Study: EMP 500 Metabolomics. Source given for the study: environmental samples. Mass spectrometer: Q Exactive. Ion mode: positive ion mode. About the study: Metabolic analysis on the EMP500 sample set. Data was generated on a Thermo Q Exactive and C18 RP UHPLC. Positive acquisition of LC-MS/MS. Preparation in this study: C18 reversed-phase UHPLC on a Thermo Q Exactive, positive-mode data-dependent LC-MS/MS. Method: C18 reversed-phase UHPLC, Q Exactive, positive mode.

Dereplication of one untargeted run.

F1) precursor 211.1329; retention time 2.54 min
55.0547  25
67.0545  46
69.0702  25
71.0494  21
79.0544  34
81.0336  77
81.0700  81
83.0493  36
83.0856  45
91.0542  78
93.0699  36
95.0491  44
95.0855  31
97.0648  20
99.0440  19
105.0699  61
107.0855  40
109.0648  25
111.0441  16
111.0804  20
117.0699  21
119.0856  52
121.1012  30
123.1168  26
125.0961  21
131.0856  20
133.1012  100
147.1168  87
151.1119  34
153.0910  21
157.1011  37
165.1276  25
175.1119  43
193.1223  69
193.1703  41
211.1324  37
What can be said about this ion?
Composition C12H19O3+; not identified further. (p = 1.00).
Peak assignments: 211.1324 C12H19O3+ (precursor) | 193.1223 C12H17O2+ (loss of H2O) | 175.1119 C12H15O+ (loss of 2 H2O) | 165.1276 C11H17O+ (loss of CH2O2) | 157.1011 C12H13+ (loss of 3 H2O) | 153.0910 C9H13O2+ (loss of C3H6O) | 151.1119 C10H15O+ (loss of C2H4O2) | 147.1168 C11H15+ (loss of CH2O2 + H2O) | 133.1012 C10H13+ (loss of C2H6O3) | 131.0856 C10H11+ (loss of C2H8O3) | 125.0961 C8H13O+ (loss of C4H6O2) | 123.1168 C9H15+ (loss of C3H4O3) | 119.0856 C9H11+ (loss of C3H8O3) | 117.0699 C9H9+ (loss of C3H10O3) | 111.0804 C7H11O+ | 111.0441 C6H7O2+ | 109.0648 C7H9O+ | 107.0855 C8H11+ | 105.0699 C8H9+ | 99.0440 C5H7O2+ | 97.0648 C6H9O+ | 95.0855 C7H11+ | 95.0491 C6H7O+ | 93.0699 C7H9+ | 91.0542 C7H7+ | 83.0856 C6H11+ | 83.0493 C5H7O+ | 81.0700 C6H9+ | 81.0336 C5H5O+ | 79.0544 C6H7+ | 71.0494 C4H7O+ | 69.0702 C5H9+ | 67.0545 C5H7+ | 55.0547 C4H7+

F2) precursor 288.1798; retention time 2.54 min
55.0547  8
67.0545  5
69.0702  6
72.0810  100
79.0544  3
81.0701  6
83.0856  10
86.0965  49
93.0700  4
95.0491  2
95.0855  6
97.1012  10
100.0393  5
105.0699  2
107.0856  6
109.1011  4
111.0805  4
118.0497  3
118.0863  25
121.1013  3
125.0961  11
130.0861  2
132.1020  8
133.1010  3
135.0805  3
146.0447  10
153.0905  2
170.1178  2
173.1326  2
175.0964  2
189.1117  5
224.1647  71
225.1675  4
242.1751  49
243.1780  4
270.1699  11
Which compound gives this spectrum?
Composition C14H26NO5+; not identified further. Likely class: Carboxylic acids and derivatives. (p = 1.00).
Peak assignments: 270.1699 C14H24NO4+ (loss of H2O) | 242.1751 C13H24NO3+ (loss of CH2O2) | 224.1647 C13H22NO2+ (loss of CH2O2 + H2O) | 189.1117 C9H17O4+ (loss of C5H9NO) | 146.0447 C5H8NO4+ | 132.1020 C6H14NO2+ | 125.0961 C8H13O+ | 118.0863 C5H12NO2+ | 109.1011 C8H13+ | 107.0856 C8H11+ | 100.0393 C4H6NO2+ | 97.1012 C7H13+ | 95.0855 C7H11+ | 86.0965 C5H12N+ | 83.0856 C6H11+ | 81.0701 C6H9+ | 72.0810 C4H10N+ | 69.0702 C5H9+ | 67.0545 C5H7+ | 55.0547 C4H7+

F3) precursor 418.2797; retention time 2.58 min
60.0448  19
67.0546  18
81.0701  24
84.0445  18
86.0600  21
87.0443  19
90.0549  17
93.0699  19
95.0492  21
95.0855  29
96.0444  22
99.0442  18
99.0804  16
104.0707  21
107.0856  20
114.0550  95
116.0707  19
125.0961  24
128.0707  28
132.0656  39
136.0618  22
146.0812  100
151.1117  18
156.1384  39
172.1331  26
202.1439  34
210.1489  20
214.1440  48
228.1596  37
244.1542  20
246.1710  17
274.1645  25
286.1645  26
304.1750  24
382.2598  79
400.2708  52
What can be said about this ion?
Best ion formula, uncertain: C21H40NO7+. (p = 0.80).
Peak assignments: 400.2708 C21H38NO6+ (loss of H2O) | 382.2598 C21H36NO5+ (loss of 2 H2O) | 304.1750 C14H26NO6+ | 286.1645 C14H24NO5+ | 274.1645 C13H24NO5+ | 246.1710 C12H24NO4+ | 244.1542 C12H22NO4+ | 228.1596 C12H22NO3+ | 214.1440 C11H20NO3+ | 210.1489 C12H20NO2+ | 202.1439 C10H20NO3+ | 172.1331 C9H18NO2+ | 156.1384 C9H18NO+ | 151.1117 C10H15O+ | 146.0812 C6H12NO3+ | 132.0656 C5H10NO3+ | 128.0707 C6H10NO2+ | 125.0961 C8H13O+ | 116.0707 C5H10NO2+ | 114.0550 C5H8NO2+ | 107.0856 C8H11+ | 104.0707 C4H10NO2+ | 99.0804 C6H11O+ | 99.0442 C5H7O2+ | 96.0444 C5H6NO+ | 95.0855 C7H11+ | 95.0492 C6H7O+ | 93.0699 C7H9+ | 90.0549 C3H8NO2+ | 87.0443 C4H7O2+ | 86.0600 C4H8NO+ | 84.0445 C4H6NO+ | 81.0701 C6H9+ | 67.0546 C5H7+ | 60.0448 C2H6NO+

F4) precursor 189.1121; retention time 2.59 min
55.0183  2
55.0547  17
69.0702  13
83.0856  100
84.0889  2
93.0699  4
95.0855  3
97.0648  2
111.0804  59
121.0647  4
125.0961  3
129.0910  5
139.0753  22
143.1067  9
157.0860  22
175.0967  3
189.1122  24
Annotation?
Composition C9H17O4+; not identified further. (p = 1.00).
Peak assignments: 189.1122 C9H17O4+ (precursor) | 157.0860 C8H13O3+ (loss of CH4O) | 143.1067 C8H15O2+ (loss of CH2O2) | 139.0753 C8H11O2+ (loss of CH6O2) | 129.0910 C7H13O2+ (loss of C2H4O2) | 111.0804 C7H11O+ (loss of C2H6O3) | 93.0699 C7H9+ (loss of C2H8O4) | 83.0856 C6H11+ | 69.0702 C5H9+ | 55.0547 C4H7+

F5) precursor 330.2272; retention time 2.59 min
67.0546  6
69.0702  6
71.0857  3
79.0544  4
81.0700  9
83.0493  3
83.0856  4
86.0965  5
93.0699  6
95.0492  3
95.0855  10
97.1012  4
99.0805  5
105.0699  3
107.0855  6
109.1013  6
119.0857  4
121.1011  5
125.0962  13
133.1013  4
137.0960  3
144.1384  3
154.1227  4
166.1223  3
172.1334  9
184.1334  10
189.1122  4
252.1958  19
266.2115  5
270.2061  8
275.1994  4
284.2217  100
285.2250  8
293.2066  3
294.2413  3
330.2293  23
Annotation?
Likely formula C17H31NO5 ([M+H]+, ion C17H32NO5+). (p = 0.94).
Peak assignments: 330.2293 C17H32NO5+ (precursor) | 284.2217 C16H30NO3+ (loss of CH2O2) | 270.2061 C15H28NO3+ (loss of C2H4O2) | 266.2115 C16H28NO2+ (loss of CH2O2 + H2O) | 252.1958 C15H26NO2+ (loss of C2H6O3) | 184.1334 C10H18NO2+ | 172.1334 C9H18NO2+ | 125.0962 C8H13O+ | 109.1013 C8H13+ | 107.0855 C8H11+ | 99.0805 C6H11O+ | 97.1012 C7H13+ | 95.0855 C7H11+ | 93.0699 C7H9+ | 86.0965 C5H12N+ | 83.0856 C6H11+ | 81.0700 C6H9+ | 79.0544 C6H7+ | 69.0702 C5H9+ | 67.0546 C5H7+

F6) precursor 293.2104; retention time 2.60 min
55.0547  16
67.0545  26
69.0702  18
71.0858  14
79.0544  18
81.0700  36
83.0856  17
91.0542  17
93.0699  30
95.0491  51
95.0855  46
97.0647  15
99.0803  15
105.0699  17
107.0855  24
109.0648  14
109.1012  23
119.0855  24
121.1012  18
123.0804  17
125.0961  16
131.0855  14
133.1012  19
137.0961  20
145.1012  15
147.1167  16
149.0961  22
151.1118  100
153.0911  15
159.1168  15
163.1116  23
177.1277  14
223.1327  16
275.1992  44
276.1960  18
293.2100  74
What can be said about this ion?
Composition C18H29O3+; not identified further. (p = 1.00).
Peak assignments: 293.2100 C18H29O3+ (precursor) | 223.1327 C13H19O3+ (loss of C5H10) | 177.1277 C12H17O+ | 163.1116 C11H15O+ | 159.1168 C12H15+ | 153.0911 C9H13O2+ | 151.1118 C10H15O+ | 149.0961 C10H13O+ | 147.1167 C11H15+ | 145.1012 C11H13+ | 137.0961 C9H13O+ | 133.1012 C10H13+ | 131.0855 C10H11+ | 125.0961 C8H13O+ | 123.0804 C8H11O+ | 119.0855 C9H11+ | 109.1012 C8H13+ | 109.0648 C7H9O+ | 107.0855 C8H11+ | 105.0699 C8H9+ | 99.0803 C6H11O+ | 97.0647 C6H9O+ | 95.0855 C7H11+ | 95.0491 C6H7O+ | 93.0699 C7H9+ | 91.0542 C7H7+ | 83.0856 C6H11+ | 81.0700 C6H9+ | 79.0544 C6H7+ | 71.0858 C5H11+ | 69.0702 C5H9+ | 67.0545 C5H7+ | 55.0547 C4H7+

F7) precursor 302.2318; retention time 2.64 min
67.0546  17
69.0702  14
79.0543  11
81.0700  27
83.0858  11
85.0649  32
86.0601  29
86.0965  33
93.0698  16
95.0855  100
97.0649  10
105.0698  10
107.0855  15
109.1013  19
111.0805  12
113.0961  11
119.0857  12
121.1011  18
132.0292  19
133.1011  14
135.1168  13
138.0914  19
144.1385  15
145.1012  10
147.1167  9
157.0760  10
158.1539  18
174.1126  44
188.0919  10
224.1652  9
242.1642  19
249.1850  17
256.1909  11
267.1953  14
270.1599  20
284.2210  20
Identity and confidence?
Composition C16H32NO4+; not identified further. (p = 0.93).
Peak assignments: 284.2210 C16H30NO3+ (loss of H2O) | 267.1953 C16H27O3+ (loss of H2O + NH3) | 256.1909 C14H26NO3+ (loss of C2H6O) | 249.1850 C16H25O2+ (loss of 2 H2O + NH3) | 224.1652 C13H22NO2+ (loss of C3H10O2) | 188.0919 C8H14NO4+ | 174.1126 C8H16NO3+ | 158.1539 C9H20NO+ | 147.1167 C11H15+ | 145.1012 C11H13+ | 135.1168 C10H15+ | 133.1011 C10H13+ | 119.0857 C9H11+ | 113.0961 C7H13O+ | 111.0805 C7H11O+ | 109.1013 C8H13+ | 107.0855 C8H11+ | 105.0698 C8H9+ | 97.0649 C6H9O+ | 95.0855 C7H11+ | 93.0698 C7H9+ | 85.0649 C5H9O+ | 83.0858 C6H11+ | 81.0700 C6H9+ | 79.0543 C6H7+ | 69.0702 C5H9+ | 67.0546 C5H7+

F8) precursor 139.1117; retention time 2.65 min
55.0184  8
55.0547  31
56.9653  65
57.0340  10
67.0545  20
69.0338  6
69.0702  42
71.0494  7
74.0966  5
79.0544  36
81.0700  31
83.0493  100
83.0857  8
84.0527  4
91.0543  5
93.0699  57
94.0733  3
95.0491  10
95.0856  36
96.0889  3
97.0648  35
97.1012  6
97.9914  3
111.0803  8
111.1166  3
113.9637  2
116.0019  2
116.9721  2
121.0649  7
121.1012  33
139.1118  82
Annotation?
Composition C9H15O+; not identified further. (p = 1.00).
Peak assignments: 139.1118 C9H15O+ (precursor) | 111.0803 C7H11O+ (loss of C2H4) | 97.1012 C7H13+ (loss of C2H2O) | 97.0648 C6H9O+ (loss of C3H6) | 95.0856 C7H11+ (loss of C2H4O) | 95.0491 C6H7O+ (loss of C3H8) | 93.0699 C7H9+ (loss of C2H6O) | 91.0543 C7H7+ (loss of C2H8O) | 83.0857 C6H11+ (loss of C3H4O) | 83.0493 C5H7O+ (loss of C4H8) | 81.0700 C6H9+ (loss of C3H6O) | 79.0544 C6H7+ (loss of C3H8O) | 71.0494 C4H7O+ (loss of C5H8) | 69.0702 C5H9+ (loss of C4H6O) | 69.0338 C4H5O+ (loss of C5H10) | 67.0545 C5H7+ (loss of C4H8O) | 57.0340 C3H5O+ (loss of C6H10) | 55.0547 C4H7+ (loss of C5H8O) | 55.0184 C3H3O+ (loss of C6H12)
Candidates, with the chance of each: Trans,cis-2,6-Nonadienal, CCC=CCCC=CC=O as [M+H]+: 10% | 4-Hydroxynonenal, CCCCCC(O)C=CC=O as [M+H-H2O]+: 5% | 2-prop-2-enylcyclohexan-1-one, C=CCC1CCCCC1=O as [M+H]+: 3% | none of these: 82%

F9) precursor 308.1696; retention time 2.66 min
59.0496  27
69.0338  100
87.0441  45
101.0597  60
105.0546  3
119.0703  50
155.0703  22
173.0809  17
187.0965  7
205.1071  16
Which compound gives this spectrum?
Likely formula C13H22O7 ([M+NH4]+, ion C13H26NO7+). Likely class: Carboxylic acids and derivatives. (p = 1.00).
Peak assignments: 205.1071 C9H17O5+ | 187.0965 C9H15O4+ | 173.0809 C8H13O4+ | 155.0703 C8H11O3+ | 119.0703 C5H11O3+ | 101.0597 C5H9O2+ | 87.0441 C4H7O2+ | 69.0338 C4H5O+ | 59.0496 C3H7O+
Candidates for C13H22O7 [M+NH4]+, with the chance of each: COC(=O)CC(C)OC(=O)CC(C)OC(=O)CC(C)O: 46% | none of these: 54%

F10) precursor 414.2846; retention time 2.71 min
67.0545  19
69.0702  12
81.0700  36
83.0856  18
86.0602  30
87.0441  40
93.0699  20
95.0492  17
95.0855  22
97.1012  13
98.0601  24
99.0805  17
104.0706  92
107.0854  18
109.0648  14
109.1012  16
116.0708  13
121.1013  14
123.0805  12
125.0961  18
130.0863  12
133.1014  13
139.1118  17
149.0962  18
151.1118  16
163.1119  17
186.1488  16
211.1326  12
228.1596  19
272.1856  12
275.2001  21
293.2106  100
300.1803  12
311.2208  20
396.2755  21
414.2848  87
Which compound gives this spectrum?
Best ion formula, uncertain: C22H40NO6+. (p = 0.80).
Peak assignments: 414.2848 C22H40NO6+ (precursor) | 396.2755 C22H38NO5+ (loss of H2O) | 311.2208 C18H31O4+ | 300.1803 C15H26NO5+ | 293.2106 C18H29O3+ | 272.1856 C14H26NO4+ | 228.1596 C12H22NO3+ | 211.1326 C12H19O3+ | 186.1488 C10H20NO2+ | 163.1119 C11H15O+ | 151.1118 C10H15O+ | 149.0962 C10H13O+ | 139.1118 C9H15O+ | 133.1014 C10H13+ | 130.0863 C6H12NO2+ | 125.0961 C8H13O+ | 123.0805 C8H11O+ | 116.0708 C5H10NO2+ | 109.1012 C8H13+ | 109.0648 C7H9O+ | 107.0854 C8H11+ | 104.0706 C4H10NO2+ | 99.0805 C6H11O+ | 98.0601 C5H8NO+ | 97.1012 C7H13+ | 95.0855 C7H11+ | 95.0492 C6H7O+ | 93.0699 C7H9+ | 87.0441 C4H7O2+ | 86.0602 C4H8NO+ | 83.0856 C6H11+ | 81.0700 C6H9+ | 69.0702 C5H9+ | 67.0545 C5H7+

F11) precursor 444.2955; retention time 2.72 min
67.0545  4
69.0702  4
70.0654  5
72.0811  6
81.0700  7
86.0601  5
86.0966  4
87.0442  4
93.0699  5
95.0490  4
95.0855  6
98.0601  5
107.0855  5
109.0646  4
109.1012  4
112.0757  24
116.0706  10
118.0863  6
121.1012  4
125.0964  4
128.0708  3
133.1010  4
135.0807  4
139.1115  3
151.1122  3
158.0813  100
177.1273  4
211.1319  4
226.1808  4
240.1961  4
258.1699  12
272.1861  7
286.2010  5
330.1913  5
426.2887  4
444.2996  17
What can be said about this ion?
Best ion formula, uncertain: C23H42NO7+. (p = 0.85).
Peak assignments: 444.2996 C23H42NO7+ (precursor) | 330.1913 C16H28NO6+ | 286.2010 C15H28NO4+ | 272.1861 C14H26NO4+ | 258.1699 C13H24NO4+ | 240.1961 C14H26NO2+ | 158.0813 C7H12NO3+ | 118.0863 C5H12NO2+ | 116.0706 C5H10NO2+ | 112.0757 C6H10NO+ | 107.0855 C8H11+ | 98.0601 C5H8NO+ | 95.0855 C7H11+ | 95.0490 C6H7O+ | 93.0699 C7H9+ | 87.0442 C4H7O2+ | 86.0966 C5H12N+ | 86.0601 C4H8NO+ | 81.0700 C6H9+ | 72.0811 C4H10N+ | 70.0654 C4H8N+

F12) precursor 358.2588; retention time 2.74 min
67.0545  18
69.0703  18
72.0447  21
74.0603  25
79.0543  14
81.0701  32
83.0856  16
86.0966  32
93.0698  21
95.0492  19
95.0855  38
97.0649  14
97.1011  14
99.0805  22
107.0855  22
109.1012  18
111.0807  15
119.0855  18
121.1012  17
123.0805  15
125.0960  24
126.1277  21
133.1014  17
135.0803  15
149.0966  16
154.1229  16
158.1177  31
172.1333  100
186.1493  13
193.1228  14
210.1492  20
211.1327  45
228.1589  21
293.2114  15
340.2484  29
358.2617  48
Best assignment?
Composition C19H36NO5+; not identified further. (p = 0.95).
Peak assignments: 358.2617 C19H36NO5+ (precursor) | 340.2484 C19H34NO4+ (loss of H2O) | 293.2114 C18H29O3+ (loss of CH7NO2) | 228.1589 C12H22NO3+ | 211.1327 C12H19O3+ | 210.1492 C12H20NO2+ | 193.1228 C12H17O2+ | 186.1493 C10H20NO2+ | 172.1333 C9H18NO2+ | 158.1177 C8H16NO2+ | 154.1229 C9H16NO+ | 149.0966 C10H13O+ | 135.0803 C9H11O+ | 133.1014 C10H13+ | 126.1277 C8H16N+ | 125.0960 C8H13O+ | 123.0805 C8H11O+ | 119.0855 C9H11+ | 111.0807 C7H11O+ | 109.1012 C8H13+ | 107.0855 C8H11+ | 99.0805 C6H11O+ | 97.1011 C7H13+ | 97.0649 C6H9O+ | 95.0855 C7H11+ | 95.0492 C6H7O+ | 93.0698 C7H9+ | 86.0966 C5H12N+ | 83.0856 C6H11+ | 81.0701 C6H9+ | 79.0543 C6H7+ | 74.0603 C3H8NO+ | 72.0447 C3H6NO+ | 69.0703 C5H9+ | 67.0545 C5H7+

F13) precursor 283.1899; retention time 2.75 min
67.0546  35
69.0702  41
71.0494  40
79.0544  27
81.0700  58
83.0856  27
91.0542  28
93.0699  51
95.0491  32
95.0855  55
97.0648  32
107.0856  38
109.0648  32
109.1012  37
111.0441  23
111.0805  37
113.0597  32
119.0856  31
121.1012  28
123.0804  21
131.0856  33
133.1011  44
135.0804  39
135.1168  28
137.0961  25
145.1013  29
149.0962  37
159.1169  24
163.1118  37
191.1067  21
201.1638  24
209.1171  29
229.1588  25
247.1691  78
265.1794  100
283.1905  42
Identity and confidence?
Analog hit: FA 18:2;O3 | [M+H-H2O]+ | delta -28.0313 | -C2H4. Ion formula C16H27O4+. Treat the relationship as a lead only.
Peak assignments: 283.1905 C16H27O4+ (precursor) | 265.1794 C16H25O3+ (loss of H2O) | 247.1691 C16H23O2+ (loss of 2 H2O) | 229.1588 C16H21O+ (loss of 3 H2O) | 201.1638 C15H21+ (loss of CH6O4) | 163.1118 C11H15O+ | 149.0962 C10H13O+ | 145.1013 C11H13+ | 137.0961 C9H13O+ | 135.1168 C10H15+ | 135.0804 C9H11O+ | 133.1011 C10H13+ | 131.0856 C10H11+ | 123.0804 C8H11O+ | 119.0856 C9H11+ | 111.0805 C7H11O+ | 109.1012 C8H13+ | 109.0648 C7H9O+ | 107.0856 C8H11+ | 97.0648 C6H9O+ | 95.0855 C7H11+ | 95.0491 C6H7O+ | 93.0699 C7H9+ | 91.0542 C7H7+ | 83.0856 C6H11+ | 81.0700 C6H9+ | 79.0544 C6H7+ | 69.0702 C5H9+ | 67.0546 C5H7+

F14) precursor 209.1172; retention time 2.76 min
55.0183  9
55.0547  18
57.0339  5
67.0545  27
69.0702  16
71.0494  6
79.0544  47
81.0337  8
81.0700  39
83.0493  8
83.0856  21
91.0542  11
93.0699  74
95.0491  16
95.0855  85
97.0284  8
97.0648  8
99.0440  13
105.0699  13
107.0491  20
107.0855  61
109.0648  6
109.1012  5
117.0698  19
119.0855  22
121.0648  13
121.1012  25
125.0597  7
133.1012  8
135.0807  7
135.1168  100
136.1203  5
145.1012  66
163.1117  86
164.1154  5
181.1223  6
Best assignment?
Composition C12H17O3+; not identified further. (p = 1.00).
Peak assignments: 181.1223 C11H17O2+ (loss of CO) | 163.1117 C11H15O+ (loss of CH2O2) | 145.1012 C11H13+ (loss of CH2O2 + H2O) | 135.1168 C10H15+ (loss of C2H2O3) | 135.0807 C9H11O+ (loss of C3H6O2) | 133.1012 C10H13+ (loss of C2H4O3) | 125.0597 C7H9O2+ (loss of C5H8O) | 121.0648 C8H9O+ (loss of C4H8O2) | 119.0855 C9H11+ (loss of C3H6O3) | 117.0698 C9H9+ (loss of C3H8O3) | 109.1012 C8H13+ | 109.0648 C7H9O+ | 107.0855 C8H11+ | 107.0491 C7H7O+ | 105.0699 C8H9+ | 99.0440 C5H7O2+ | 97.0648 C6H9O+ | 97.0284 C5H5O2+ | 95.0855 C7H11+ | 95.0491 C6H7O+ | 93.0699 C7H9+ | 91.0542 C7H7+ | 83.0856 C6H11+ | 83.0493 C5H7O+ | 81.0700 C6H9+ | 81.0337 C5H5O+ | 79.0544 C6H7+ | 71.0494 C4H7O+ | 69.0702 C5H9+ | 67.0545 C5H7+ | 57.0339 C3H5O+ | 55.0547 C4H7+ | 55.0183 C3H3O+

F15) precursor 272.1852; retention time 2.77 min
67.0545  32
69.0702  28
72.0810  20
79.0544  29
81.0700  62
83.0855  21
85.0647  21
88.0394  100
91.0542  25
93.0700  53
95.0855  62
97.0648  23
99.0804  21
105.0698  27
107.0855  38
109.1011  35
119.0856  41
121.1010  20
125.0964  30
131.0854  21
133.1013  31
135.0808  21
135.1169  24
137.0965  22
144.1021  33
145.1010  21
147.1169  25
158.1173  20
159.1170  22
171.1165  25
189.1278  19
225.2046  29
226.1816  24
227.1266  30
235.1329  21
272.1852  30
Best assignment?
Composition C14H26NO4+; not identified further. (p = 0.97).
Peak assignments: 272.1852 C14H26NO4+ (precursor) | 189.1278 C13H17O+ (loss of CH9NO3) | 171.1165 C13H15+ | 159.1170 C12H15+ | 158.1173 C8H16NO2+ | 147.1169 C11H15+ | 145.1010 C11H13+ | 144.1021 C7H14NO2+ | 137.0965 C9H13O+ | 135.1169 C10H15+ | 135.0808 C9H11O+ | 133.1013 C10H13+ | 131.0854 C10H11+ | 125.0964 C8H13O+ | 119.0856 C9H11+ | 109.1011 C8H13+ | 107.0855 C8H11+ | 105.0698 C8H9+ | 99.0804 C6H11O+ | 97.0648 C6H9O+ | 95.0855 C7H11+ | 93.0700 C7H9+ | 91.0542 C7H7+ | 88.0394 C3H6NO2+ | 85.0647 C5H9O+ | 83.0855 C6H11+ | 81.0700 C6H9+ | 79.0544 C6H7+ | 72.0810 C4H10N+ | 69.0702 C5H9+ | 67.0545 C5H7+

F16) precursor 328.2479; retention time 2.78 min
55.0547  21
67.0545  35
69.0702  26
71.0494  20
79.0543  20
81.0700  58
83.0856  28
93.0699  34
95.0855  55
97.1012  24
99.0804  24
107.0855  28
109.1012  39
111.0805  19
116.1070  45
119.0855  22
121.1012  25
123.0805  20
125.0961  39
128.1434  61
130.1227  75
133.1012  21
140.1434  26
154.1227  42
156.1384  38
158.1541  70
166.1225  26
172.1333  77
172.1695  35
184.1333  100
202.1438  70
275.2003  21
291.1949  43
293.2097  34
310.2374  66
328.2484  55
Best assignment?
Composition C18H34NO4+; not identified further. (p = 0.99).
Peak assignments: 328.2484 C18H34NO4+ (precursor) | 310.2374 C18H32NO3+ (loss of H2O) | 293.2097 C18H29O3+ (loss of H2O + NH3) | 275.2003 C18H27O2+ (loss of 2 H2O + NH3) | 202.1438 C10H20NO3+ | 184.1333 C10H18NO2+ | 172.1695 C10H22NO+ | 172.1333 C9H18NO2+ | 166.1225 C10H16NO+ | 158.1541 C9H20NO+ | 156.1384 C9H18NO+ | 154.1227 C9H16NO+ | 140.1434 C9H18N+ | 133.1012 C10H13+ | 130.1227 C7H16NO+ | 128.1434 C8H18N+ | 125.0961 C8H13O+ | 123.0805 C8H11O+ | 119.0855 C9H11+ | 116.1070 C6H14NO+ | 111.0805 C7H11O+ | 109.1012 C8H13+ | 107.0855 C8H11+ | 99.0804 C6H11O+ | 97.1012 C7H13+ | 95.0855 C7H11+ | 93.0699 C7H9+ | 83.0856 C6H11+ | 81.0700 C6H9+ | 79.0543 C6H7+ | 71.0494 C4H7O+ | 69.0702 C5H9+ | 67.0545 C5H7+ | 55.0547 C4H7+

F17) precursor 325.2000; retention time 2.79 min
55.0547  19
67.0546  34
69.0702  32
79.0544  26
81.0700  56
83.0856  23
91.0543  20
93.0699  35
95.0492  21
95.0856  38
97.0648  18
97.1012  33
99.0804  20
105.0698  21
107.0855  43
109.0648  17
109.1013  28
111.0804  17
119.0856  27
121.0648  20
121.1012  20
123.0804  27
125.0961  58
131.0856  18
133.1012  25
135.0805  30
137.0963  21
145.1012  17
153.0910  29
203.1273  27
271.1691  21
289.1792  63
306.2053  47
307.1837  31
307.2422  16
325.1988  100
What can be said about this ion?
No annotation.

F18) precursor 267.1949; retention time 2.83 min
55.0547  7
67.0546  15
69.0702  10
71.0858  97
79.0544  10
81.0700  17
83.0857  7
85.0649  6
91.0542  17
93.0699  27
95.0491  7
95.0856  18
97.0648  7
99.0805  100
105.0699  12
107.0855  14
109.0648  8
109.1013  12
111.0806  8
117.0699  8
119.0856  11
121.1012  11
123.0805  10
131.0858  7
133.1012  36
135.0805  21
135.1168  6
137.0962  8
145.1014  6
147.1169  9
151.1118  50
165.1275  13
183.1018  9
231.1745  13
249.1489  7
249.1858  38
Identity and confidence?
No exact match. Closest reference: FA 18:2;O ([M+H]+ 297.2424), shifted by -30.0470 (-C2H6). Ion C16H27O3+, neutral C16H26O3. The formula is firmer than the structure.
Peak assignments: 249.1858 C16H25O2+ (loss of H2O) | 231.1745 C16H23O+ (loss of 2 H2O) | 165.1275 C11H17O+ | 151.1118 C10H15O+ | 147.1169 C11H15+ | 145.1014 C11H13+ | 137.0962 C9H13O+ | 135.1168 C10H15+ | 135.0805 C9H11O+ | 133.1012 C10H13+ | 131.0858 C10H11+ | 123.0805 C8H11O+ | 119.0856 C9H11+ | 117.0699 C9H9+ | 111.0806 C7H11O+ | 109.1013 C8H13+ | 107.0855 C8H11+ | 105.0699 C8H9+ | 99.0805 C6H11O+ | 97.0648 C6H9O+ | 95.0856 C7H11+ | 95.0491 C6H7O+ | 93.0699 C7H9+ | 91.0542 C7H7+ | 83.0857 C6H11+ | 81.0700 C6H9+ | 79.0544 C6H7+ | 71.0858 C5H11+ | 69.0702 C5H9+ | 67.0546 C5H7+ | 55.0547 C4H7+
